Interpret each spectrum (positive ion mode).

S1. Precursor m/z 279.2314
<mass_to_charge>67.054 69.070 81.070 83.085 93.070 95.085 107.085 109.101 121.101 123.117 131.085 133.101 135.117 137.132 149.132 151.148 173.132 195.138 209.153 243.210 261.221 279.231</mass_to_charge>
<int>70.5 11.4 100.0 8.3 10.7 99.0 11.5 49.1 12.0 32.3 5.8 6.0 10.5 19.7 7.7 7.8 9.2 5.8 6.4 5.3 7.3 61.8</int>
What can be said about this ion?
The ion is C18H31O2+. Class: Fatty Acyls. Estimated probability 1.00. RT 6.5 min.
Annotated peaks: 67.054 C5H7+ | 69.070 C5H9+ | 81.070 C6H9+ loss of C12H22O2 | 83.085 C6H11+ loss of C12H20O2 | 93.070 C7H9+ loss of C11H22O2 | 95.085 C7H11+ loss of C11H20O2 | 107.085 C8H11+ loss of C10H20O2 | 109.101 C8H13+ loss of C10H18O2 | 123.117 C9H15+ loss of C9H16O2 | 131.085 C10H11+ loss of C8H20O2 | 133.101 C10H13+ loss of C8H18O2 | 135.117 C10H15+ loss of C8H16O2 | 137.132 C10H17+ loss of C8H14O2 | 149.132 C11H17+ loss of C7H14O2 | 151.148 C11H19+ loss of C7H12O2 | 195.138 C12H19O2+ loss of C6H12 | 209.153 C13H21O2+ loss of C5H10 | 243.210 C18H27+ loss of 2 H2O | 261.221 C18H29O+ loss of H2O | 279.231 C18H31O2+ (precursor)

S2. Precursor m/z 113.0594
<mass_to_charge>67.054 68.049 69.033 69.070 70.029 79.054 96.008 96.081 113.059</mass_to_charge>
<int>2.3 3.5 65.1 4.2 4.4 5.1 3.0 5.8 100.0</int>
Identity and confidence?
The ion is C6H9O2+. Estimated probability 1.00. RT 6.4 min.
Ranked candidates for C6H10O3 [M+H-H2O]+: 0.39 (Hydroxyethyl)methacrylate, C=C(C)C(=O)OCCO | 0.61 not listed
Annotated peaks: 69.033 C4H5O+ loss of C2H4O | 69.070 C5H9+ loss of CO2 | 113.059 C6H9O2+ (precursor)

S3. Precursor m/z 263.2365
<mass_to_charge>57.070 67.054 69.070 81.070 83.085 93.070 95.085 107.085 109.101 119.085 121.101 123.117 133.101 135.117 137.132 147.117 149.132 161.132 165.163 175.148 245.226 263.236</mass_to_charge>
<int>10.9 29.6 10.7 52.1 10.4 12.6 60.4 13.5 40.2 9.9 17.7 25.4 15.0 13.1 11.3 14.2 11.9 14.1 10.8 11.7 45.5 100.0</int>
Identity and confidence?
The ion is C18H31O+. Class: Fatty Acyls. Estimated probability 1.00. RT 6.6 min.
Annotated peaks: 57.070 C4H9+ | 67.054 C5H7+ loss of C13H24O | 69.070 C5H9+ loss of C13H22O | 81.070 C6H9+ loss of C12H22O | 83.085 C6H11+ loss of C12H20O | 93.070 C7H9+ loss of C11H22O | 95.085 C7H11+ loss of C11H20O | 107.085 C8H11+ loss of C10H20O | 109.101 C8H13+ loss of C10H18O | 119.085 C9H11+ loss of C9H20O | 123.117 C9H15+ loss of C9H16O | 133.101 C10H13+ loss of C8H18O | 135.117 C10H15+ loss of C8H16O | 137.132 C10H17+ loss of C8H14O | 147.117 C11H15+ loss of C7H16O | 149.132 C11H17+ loss of C7H14O | 161.132 C12H17+ loss of C6H14O | 165.163 C12H21+ loss of C6H10O | 175.148 C13H19+ loss of C5H12O | 245.226 C18H29+ loss of H2O | 263.236 C18H31O+ (precursor)

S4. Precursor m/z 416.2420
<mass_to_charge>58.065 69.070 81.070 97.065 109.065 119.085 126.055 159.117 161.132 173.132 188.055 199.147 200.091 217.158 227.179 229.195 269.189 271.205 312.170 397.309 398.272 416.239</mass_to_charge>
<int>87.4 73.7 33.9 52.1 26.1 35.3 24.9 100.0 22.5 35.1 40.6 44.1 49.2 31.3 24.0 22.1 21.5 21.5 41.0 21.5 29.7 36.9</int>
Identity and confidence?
Ion C24H34NO5+, likely [M+H]+ of C24H33NO5; structure open. Estimated probability 0.90. RT 6.5 min.
Annotated peaks: 58.065 C3H8N+ | 69.070 C5H9+ | 81.070 C6H9+ | 97.065 C6H9O+ | 109.065 C7H9O+ | 119.085 C9H11+ | 126.055 C6H8NO2+ | 159.117 C12H15+ | 161.132 C12H17+ | 173.132 C13H17+ | 188.055 C7H10NO5+ | 199.147 C15H19+ | 200.091 C9H14NO4+ | 217.158 C15H21O+ loss of C9H13NO4 | 227.179 C17H23+ loss of C7H11NO5 | 229.195 C17H25+ loss of C7H9NO5 | 269.189 C19H25O+ loss of C5H9NO4 | 271.205 C19H27O+ loss of C5H7NO4 | 416.239 C24H34NO5+ (precursor)

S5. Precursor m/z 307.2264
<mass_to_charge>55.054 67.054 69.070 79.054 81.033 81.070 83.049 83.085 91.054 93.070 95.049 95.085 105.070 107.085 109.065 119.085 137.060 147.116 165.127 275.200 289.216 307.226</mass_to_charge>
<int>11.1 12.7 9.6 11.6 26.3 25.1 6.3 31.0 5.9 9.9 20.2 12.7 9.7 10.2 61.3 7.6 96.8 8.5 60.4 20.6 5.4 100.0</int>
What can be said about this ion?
The ion is C19H31O3+. Estimated probability 1.00. RT 6.5 min.
Annotated peaks: 55.054 C4H7+ | 67.054 C5H7+ | 69.070 C5H9+ | 79.054 C6H7+ | 81.033 C5H5O+ | 81.070 C6H9+ | 83.049 C5H7O+ | 83.085 C6H11+ | 91.054 C7H7+ | 93.070 C7H9+ | 95.049 C6H7O+ | 95.085 C7H11+ | 105.070 C8H9+ | 107.085 C8H11+ | 109.065 C7H9O+ loss of C12H22O2 | 119.085 C9H11+ loss of C10H20O3 | 137.060 C8H9O2+ loss of C11H22O | 147.116 C11H15+ loss of C8H16O3 | 165.127 C11H17O+ loss of C8H14O2 | 275.200 C18H27O2+ loss of CH4O | 289.216 C19H29O2+ loss of H2O | 307.226 C19H31O3+ (precursor)

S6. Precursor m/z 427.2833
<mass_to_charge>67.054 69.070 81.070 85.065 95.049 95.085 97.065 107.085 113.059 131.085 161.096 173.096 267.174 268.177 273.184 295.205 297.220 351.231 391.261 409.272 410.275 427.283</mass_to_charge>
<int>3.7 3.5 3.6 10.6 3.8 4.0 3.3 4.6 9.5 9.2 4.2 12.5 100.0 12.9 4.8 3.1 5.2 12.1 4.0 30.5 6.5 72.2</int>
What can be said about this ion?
The ion is C27H39O4+. Class: Steroids and steroid derivatives. Estimated probability 0.99. RT 6.5 min.
Annotated peaks: 85.065 C5H9O+ | 107.085 C8H11+ | 113.059 C6H9O2+ | 131.085 C10H11+ | 161.096 C11H13O+ | 173.096 C12H13O+ | 267.174 C19H23O+ loss of C8H16O3 | 273.184 C18H25O2+ loss of C9H14O2 | 297.220 C21H29O+ loss of C6H10O3 | 351.231 C24H31O2+ loss of C3H8O2 | 409.272 C27H37O3+ loss of H2O | 427.283 C27H39O4+ (precursor)

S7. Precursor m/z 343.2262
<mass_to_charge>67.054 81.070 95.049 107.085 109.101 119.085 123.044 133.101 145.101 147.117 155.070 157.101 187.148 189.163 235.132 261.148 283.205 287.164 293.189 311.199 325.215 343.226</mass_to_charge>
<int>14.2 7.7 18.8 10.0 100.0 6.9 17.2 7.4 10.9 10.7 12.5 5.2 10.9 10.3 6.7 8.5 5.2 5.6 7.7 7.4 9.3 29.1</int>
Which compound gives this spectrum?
The ion is C22H31O3+. Estimated probability 1.00. RT 6.4 min.
Annotated peaks: 67.054 C5H7+ | 81.070 C6H9+ | 95.049 C6H7O+ | 107.085 C8H11+ | 109.101 C8H13+ | 119.085 C9H11+ | 123.044 C7H7O2+ | 133.101 C10H13+ | 145.101 C11H13+ loss of C11H18O3 | 147.117 C11H15+ loss of C11H16O3 | 155.070 C8H11O3+ loss of C14H20 | 157.101 C12H13+ loss of C10H18O3 | 187.148 C14H19+ loss of C8H12O3 | 189.163 C14H21+ loss of C8H10O3 | 235.132 C14H19O3+ loss of C8H12 | 261.148 C16H21O3+ loss of C6H10 | 283.205 C20H27O+ loss of C2H4O2 | 287.164 C18H23O3+ loss of C4H8 | 293.189 C21H25O+ loss of CH6O2 | 311.199 C21H27O2+ loss of CH4O | 325.215 C22H29O2+ loss of H2O | 343.226 C22H31O3+ (precursor)

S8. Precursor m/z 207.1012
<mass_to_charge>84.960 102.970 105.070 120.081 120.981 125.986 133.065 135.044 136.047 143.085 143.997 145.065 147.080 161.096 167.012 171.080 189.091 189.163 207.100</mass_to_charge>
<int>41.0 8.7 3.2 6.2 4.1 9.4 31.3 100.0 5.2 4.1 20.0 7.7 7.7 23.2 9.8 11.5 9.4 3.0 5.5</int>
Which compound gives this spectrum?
The ion is C12H15O3+. Estimated probability 0.99. RT 6.6 min.
Annotated peaks: 133.065 C9H9O+ loss of C3H6O2 | 135.044 C8H7O2+ loss of C4H8O | 143.085 C11H11+ loss of CH2O2 + H2O | 145.065 C10H9O+ loss of C2H6O2 | 147.080 C10H11O+ loss of C2H4O2 | 161.096 C11H13O+ loss of CH2O2 | 171.080 C12H11O+ loss of 2 H2O | 189.091 C12H13O2+ loss of H2O | 207.100 C12H15O3+ (precursor)

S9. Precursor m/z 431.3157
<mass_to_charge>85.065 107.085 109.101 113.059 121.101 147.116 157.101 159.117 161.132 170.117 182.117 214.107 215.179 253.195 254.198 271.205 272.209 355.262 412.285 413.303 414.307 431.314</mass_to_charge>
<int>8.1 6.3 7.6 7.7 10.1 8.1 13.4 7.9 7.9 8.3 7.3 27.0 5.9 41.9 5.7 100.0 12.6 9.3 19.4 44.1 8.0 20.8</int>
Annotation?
Ion C27H43O4+, likely [M+H]+ of C27H42O4; structure open. Class: Steroids and steroid derivatives. Estimated probability 0.97. RT 6.4 min.
Annotated peaks: 85.065 C5H9O+ | 107.085 C8H11+ | 109.101 C8H13+ | 113.059 C6H9O2+ | 147.116 C11H15+ | 157.101 C12H13+ | 159.117 C12H15+ | 161.132 C12H17+ | 215.179 C16H23+ | 253.195 C19H25+ loss of C8H18O4 | 271.205 C19H27O+ loss of C8H16O3 | 355.262 C24H35O2+ loss of C3H8O2 | 413.303 C27H41O3+ loss of H2O | 431.314 C27H43O4+ (precursor)

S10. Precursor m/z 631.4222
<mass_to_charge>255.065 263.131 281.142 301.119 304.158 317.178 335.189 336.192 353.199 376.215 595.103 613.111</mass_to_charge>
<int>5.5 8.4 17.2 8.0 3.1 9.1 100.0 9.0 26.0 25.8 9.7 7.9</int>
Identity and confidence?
Not annotated. RT 6.4 min.

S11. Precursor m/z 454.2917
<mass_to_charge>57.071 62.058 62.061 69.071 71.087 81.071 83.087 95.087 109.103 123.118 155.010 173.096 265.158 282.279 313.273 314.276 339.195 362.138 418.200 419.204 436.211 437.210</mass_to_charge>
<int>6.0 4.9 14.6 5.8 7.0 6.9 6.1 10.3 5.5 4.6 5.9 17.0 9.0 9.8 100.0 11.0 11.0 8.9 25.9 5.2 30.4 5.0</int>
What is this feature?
LPE 16:0, C21H44NO7P, [M+H]+; lysophosphatidylethanolamine by its class-specific fragments. RT 6.5 min.
Annotated peaks: 155.010 C3H8O5P+ | 173.096 C12H13O+ | 282.279 C18H36NO+ loss of C3H9O6P | 313.273 C19H37O3+ loss of C2H8NO4P | 339.195 C18H30NO3P+•

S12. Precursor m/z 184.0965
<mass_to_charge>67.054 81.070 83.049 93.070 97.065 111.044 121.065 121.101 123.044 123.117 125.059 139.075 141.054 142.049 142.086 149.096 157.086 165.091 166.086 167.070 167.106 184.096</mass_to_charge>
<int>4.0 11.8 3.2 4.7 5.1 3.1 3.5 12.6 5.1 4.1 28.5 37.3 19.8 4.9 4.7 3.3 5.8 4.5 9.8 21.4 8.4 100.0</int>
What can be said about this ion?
Ion C9H14NO3+, likely [M+H]+ of C9H13NO3; structure open. Estimated probability 0.93. RT 6.4 min.
Ranked candidates for C9H13NO3 [M+H]+: 0.20 3-Aipta, CC(=O)C1=C(O)C(C(C)C)NC1=O | 0.80 not listed
Annotated peaks: 67.054 C5H7+ loss of C4H7NO3 | 81.070 C6H9+ loss of C3H5NO3 | 83.049 C5H7O+ loss of C4H7NO2 | 93.070 C7H9+ loss of C2H5NO3 | 97.065 C6H9O+ loss of C3H5NO2 | 111.044 C6H7O2+ loss of C3H7NO | 121.065 C8H9O+ loss of CH5NO2 | 123.044 C7H7O2+ loss of C2H7NO | 125.059 C7H9O2+ loss of C2H5NO | 139.075 C8H11O2+ loss of CH3NO | 141.054 C7H9O3+ loss of C2H5N | 142.049 C6H8NO3+ loss of C3H6 | 142.086 C7H12NO2+ loss of C2H2O | 157.086 C8H13O3+ loss of HCN | 166.086 C9H12NO2+ loss of H2O | 167.070 C9H11O3+ loss of NH3 | 184.096 C9H14NO3+ (precursor)

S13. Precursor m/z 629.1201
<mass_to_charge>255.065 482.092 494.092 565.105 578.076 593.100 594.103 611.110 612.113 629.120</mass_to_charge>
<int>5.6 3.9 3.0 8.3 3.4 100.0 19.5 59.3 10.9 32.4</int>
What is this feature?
Ion C22H23F2N8O10S+; neutral C22H22F2N8O10S, RDBE 15; structure open. RT 6.5 min.
Annotated peaks: 565.105 C21H19F2N8O7S+ loss of CH2O2 + H2O | 593.100 C22H19F2N8O8S+ loss of 2 H2O | 611.110 C22H21F2N8O9S+ loss of H2O | 629.120 C22H23F2N8O10S+ (precursor)

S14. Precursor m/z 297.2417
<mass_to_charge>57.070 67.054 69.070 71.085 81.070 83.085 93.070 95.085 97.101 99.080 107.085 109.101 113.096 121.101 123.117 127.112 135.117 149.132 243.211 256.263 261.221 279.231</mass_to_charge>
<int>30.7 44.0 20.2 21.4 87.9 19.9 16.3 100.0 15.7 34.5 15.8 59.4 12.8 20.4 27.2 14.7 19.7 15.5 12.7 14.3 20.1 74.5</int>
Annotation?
The ion is C18H33O3+. Estimated probability 1.00. RT 6.4 min.
Annotated peaks: 57.070 C4H9+ | 67.054 C5H7+ | 69.070 C5H9+ | 71.085 C5H11+ | 81.070 C6H9+ | 83.085 C6H11+ | 93.070 C7H9+ | 95.085 C7H11+ | 97.101 C7H13+ | 99.080 C6H11O+ loss of C12H22O2 | 107.085 C8H11+ loss of C10H22O3 | 109.101 C8H13+ loss of C10H20O3 | 113.096 C7H13O+ loss of C11H20O2 | 123.117 C9H15+ loss of C9H18O3 | 127.112 C8H15O+ loss of C10H18O2 | 135.117 C10H15+ loss of C8H18O3 | 149.132 C11H17+ loss of C7H16O3 | 243.211 C18H27+ loss of 3 H2O | 261.221 C18H29O+ loss of 2 H2O | 279.231 C18H31O2+ loss of H2O

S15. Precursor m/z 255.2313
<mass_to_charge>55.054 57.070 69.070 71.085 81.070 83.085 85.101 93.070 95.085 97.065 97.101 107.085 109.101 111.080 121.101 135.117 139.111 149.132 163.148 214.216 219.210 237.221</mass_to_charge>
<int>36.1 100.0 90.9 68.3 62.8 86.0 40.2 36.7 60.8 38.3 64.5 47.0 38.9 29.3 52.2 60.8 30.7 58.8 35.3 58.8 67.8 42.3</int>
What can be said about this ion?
The ion is C16H31O2+. Class: Fatty Acyls. Estimated probability 1.00. RT 6.6 min.
Annotated peaks: 55.054 C4H7+ | 57.070 C4H9+ loss of C12H22O2 | 69.070 C5H9+ loss of C11H22O2 | 71.085 C5H11+ loss of C11H20O2 | 81.070 C6H9+ loss of C10H22O2 | 83.085 C6H11+ loss of C10H20O2 | 85.101 C6H13+ loss of C10H18O2 | 93.070 C7H9+ loss of C9H22O2 | 95.085 C7H11+ loss of C9H20O2 | 97.065 C6H9O+ loss of C10H22O | 97.101 C7H13+ loss of C9H18O2 | 107.085 C8H11+ loss of C8H20O2 | 109.101 C8H13+ loss of C8H18O2 | 111.080 C7H11O+ loss of C9H20O | 135.117 C10H15+ loss of C6H16O2 | 139.111 C9H15O+ loss of C7H16O | 219.210 C16H27+ loss of 2 H2O | 237.221 C16H29O+ loss of H2O

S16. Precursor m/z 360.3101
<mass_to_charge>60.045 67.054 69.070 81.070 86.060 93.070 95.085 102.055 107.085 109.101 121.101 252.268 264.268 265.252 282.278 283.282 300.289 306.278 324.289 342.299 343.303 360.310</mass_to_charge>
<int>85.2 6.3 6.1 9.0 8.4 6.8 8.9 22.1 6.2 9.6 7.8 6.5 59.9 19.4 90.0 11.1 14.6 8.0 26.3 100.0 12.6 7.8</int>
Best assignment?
Lipid Cer 20:0;O3 (C20H41NO4, [M+H]+), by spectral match. Sum composition; the individual chains are not resolved. RT 6.6 min.
Annotated peaks: 60.045 C2H6NO+ | 67.054 C5H7+ | 69.070 C5H9+ | 81.070 C6H9+ | 86.060 C4H8NO+ | 93.070 C7H9+ | 95.085 C7H11+ | 102.055 C4H8NO2+ | 107.085 C8H11+ | 109.101 C8H13+ | 252.268 C17H34N+ loss of C3H8O4 | 264.268 C18H34N+ loss of C2H8O4 | 265.252 C18H33O+ loss of C2H9NO3 | 282.278 C18H36NO+ loss of C2H6O3 | 300.289 C18H38NO2+ loss of C2H4O2 | 306.278 C20H36NO+ loss of 3 H2O | 324.289 C20H38NO2+ loss of 2 H2O | 342.299 C20H40NO3+ loss of H2O | 360.310 C20H42NO4+ (precursor)

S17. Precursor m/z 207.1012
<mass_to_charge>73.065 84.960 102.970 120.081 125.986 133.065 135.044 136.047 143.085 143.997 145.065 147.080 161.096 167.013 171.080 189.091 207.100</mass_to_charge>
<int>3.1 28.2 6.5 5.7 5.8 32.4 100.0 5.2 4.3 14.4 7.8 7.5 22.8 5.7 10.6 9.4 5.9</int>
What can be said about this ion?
The ion is C12H15O3+. Estimated probability 0.99. RT 6.4 min.
Annotated peaks: 133.065 C9H9O+ loss of C3H6O2 | 135.044 C8H7O2+ loss of C4H8O | 143.085 C11H11+ loss of CH2O2 + H2O | 145.065 C10H9O+ loss of C2H6O2 | 147.080 C10H11O+ loss of C2H4O2 | 161.096 C11H13O+ loss of CH2O2 | 171.080 C12H11O+ loss of 2 H2O | 189.091 C12H13O2+ loss of H2O | 207.100 C12H15O3+ (precursor)

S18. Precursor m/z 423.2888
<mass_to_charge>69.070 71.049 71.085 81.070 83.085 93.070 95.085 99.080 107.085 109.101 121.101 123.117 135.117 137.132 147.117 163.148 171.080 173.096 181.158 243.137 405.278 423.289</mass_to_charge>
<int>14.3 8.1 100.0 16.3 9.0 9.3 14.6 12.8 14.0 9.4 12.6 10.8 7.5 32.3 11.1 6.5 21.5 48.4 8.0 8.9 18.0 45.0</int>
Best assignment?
The ion is C28H39O3+. Estimated probability 1.00. RT 6.6 min.
Annotated peaks: 69.070 C5H9+ | 71.049 C4H7O+ | 71.085 C5H11+ | 81.070 C6H9+ | 83.085 C6H11+ | 93.070 C7H9+ | 95.085 C7H11+ | 99.080 C6H11O+ | 107.085 C8H11+ | 109.101 C8H13+ | 123.117 C9H15+ | 135.117 C10H15+ | 137.132 C10H17+ | 147.117 C11H15+ | 163.148 C12H19+ | 171.080 C12H11O+ | 173.096 C12H13O+ | 181.158 C12H21O+ | 243.137 C16H19O2+ loss of C12H20O | 405.278 C28H37O2+ loss of H2O | 423.289 C28H39O3+ (precursor)

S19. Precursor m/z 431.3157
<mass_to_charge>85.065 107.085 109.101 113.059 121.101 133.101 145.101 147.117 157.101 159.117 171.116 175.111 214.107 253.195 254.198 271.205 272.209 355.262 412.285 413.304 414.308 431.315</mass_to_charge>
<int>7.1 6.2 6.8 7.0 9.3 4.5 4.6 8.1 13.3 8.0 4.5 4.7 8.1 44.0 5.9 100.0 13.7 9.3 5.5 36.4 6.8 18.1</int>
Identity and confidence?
Ion C27H43O4+, likely [M+H]+ of C27H42O4; structure open. Class: Steroids and steroid derivatives. Estimated probability 0.99. RT 6.6 min.
Annotated peaks: 85.065 C5H9O+ | 107.085 C8H11+ | 109.101 C8H13+ | 113.059 C6H9O2+ | 133.101 C10H13+ | 145.101 C11H13+ | 147.117 C11H15+ | 157.101 C12H13+ | 159.117 C12H15+ | 171.116 C13H15+ | 175.111 C12H15O+ | 253.195 C19H25+ loss of C8H18O4 | 271.205 C19H27O+ loss of C8H16O3 | 355.262 C24H35O2+ loss of C3H8O2 | 413.304 C27H41O3+ loss of H2O | 431.315 C27H43O4+ (precursor)

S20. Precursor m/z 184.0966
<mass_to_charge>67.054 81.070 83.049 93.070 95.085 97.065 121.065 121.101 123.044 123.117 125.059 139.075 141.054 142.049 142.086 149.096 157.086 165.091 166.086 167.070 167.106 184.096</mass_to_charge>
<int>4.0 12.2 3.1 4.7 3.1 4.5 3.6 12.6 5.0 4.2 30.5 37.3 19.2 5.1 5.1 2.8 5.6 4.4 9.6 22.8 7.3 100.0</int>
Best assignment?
The ion is C9H14NO3+. Estimated probability 1.00. RT 6.6 min.
Annotated peaks: 67.054 C5H7+ loss of C4H7NO3 | 81.070 C6H9+ loss of C3H5NO3 | 83.049 C5H7O+ loss of C4H7NO2 | 93.070 C7H9+ loss of C2H5NO3 | 95.085 C7H11+ loss of C2H3NO3 | 97.065 C6H9O+ loss of C3H5NO2 | 121.065 C8H9O+ loss of CH5NO2 | 123.044 C7H7O2+ loss of C2H7NO | 125.059 C7H9O2+ loss of C2H5NO | 139.075 C8H11O2+ loss of CH3NO | 141.054 C7H9O3+ loss of C2H5N | 142.049 C6H8NO3+ loss of C3H6 | 142.086 C7H12NO2+ loss of C2H2O | 157.086 C8H13O3+ loss of HCN | 166.086 C9H12NO2+ loss of H2O | 167.070 C9H11O3+ loss of NH3 | 184.096 C9H14NO3+ (precursor)

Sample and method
Source: Alternaria
Instrument: Q Exactive
Sample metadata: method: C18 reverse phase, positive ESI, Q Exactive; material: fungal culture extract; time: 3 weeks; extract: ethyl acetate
Dataset: Chemical and Genetic Fungal Diversity
Repository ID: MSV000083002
